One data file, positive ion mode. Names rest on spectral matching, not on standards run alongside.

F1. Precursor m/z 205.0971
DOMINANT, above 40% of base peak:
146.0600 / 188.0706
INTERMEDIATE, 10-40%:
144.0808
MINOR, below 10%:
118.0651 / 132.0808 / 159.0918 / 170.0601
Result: Tryptophan, C11H12N2O2, [M+H]+, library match (level 2). SMILES NC(Cc1c[nH]c2ccccc12)C(=O)O The spectrum does not separate it from O=C(O)CNCc1c[nH]c2ccccc12. (Organoheterocyclic compounds / Indoles and derivatives). Elutes at 0.9 min.
Peaks: m/z 118.0651 C8H8N+; m/z 132.0808 C9H10N+; m/z 144.0808 C10H10N+; m/z 146.0600 C9H8NO+; m/z 159.0918 C10H11N2+; m/z 170.0601 C11H8NO+; m/z 188.0706 C11H10NO2+

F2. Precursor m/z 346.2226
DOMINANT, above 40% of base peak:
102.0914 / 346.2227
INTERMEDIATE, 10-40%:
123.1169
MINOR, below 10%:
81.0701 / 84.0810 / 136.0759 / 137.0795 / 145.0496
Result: Ion C17H32NO6+, likely [M+H]+ of C17H31NO6; structure open. (p = 0.99). Elutes at 0.9 min.
Structure candidates for C17H31NO6 [M+H]+, most likely first: CC1(C)CC(OC(=O)CCC(=O)OCCO)CC(C)(C)N1CCO (in silico) (0.16); CC1(C)CC(OCCOC(=O)CCC(=O)O)CC(C)(C)N1CCO (in silico) (0.05); something else (0.79)
Peaks: m/z 81.0701 C6H9+; m/z 84.0810 C5H10N+; m/z 102.0914 C5H12NO+; m/z 123.1169 C9H15+; m/z 136.0759 C8H10NO+; m/z 145.0496 C6H9O4+; m/z 346.2227 C17H32NO6+ (precursor)

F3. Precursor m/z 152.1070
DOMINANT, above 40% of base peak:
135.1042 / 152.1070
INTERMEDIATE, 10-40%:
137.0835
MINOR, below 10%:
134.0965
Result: Ion C9H14NO+, likely [M+H]+ of C9H13NO; structure open. (p = 0.85). Elutes at 0.9 min.
Peaks: m/z 134.0965 C9H12N+; m/z 135.1042 C9H13N+•; m/z 137.0835 C8H11NO+•; m/z 152.1070 C9H14NO+ (precursor)

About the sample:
Sample origin: Homo sapiens
Acquired on: Q Exactive
Study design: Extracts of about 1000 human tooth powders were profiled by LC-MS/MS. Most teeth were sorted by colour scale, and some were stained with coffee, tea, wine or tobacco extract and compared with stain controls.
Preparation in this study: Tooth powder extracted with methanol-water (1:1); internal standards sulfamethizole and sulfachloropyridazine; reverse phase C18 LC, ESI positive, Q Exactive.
Clinical group: no disease reported
Method: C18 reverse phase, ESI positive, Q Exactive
Extract: methanol-water (1:1)
Material: tooth powder
Study: phase2 1000 teeth
Tags: Teeth, Stains
Accession: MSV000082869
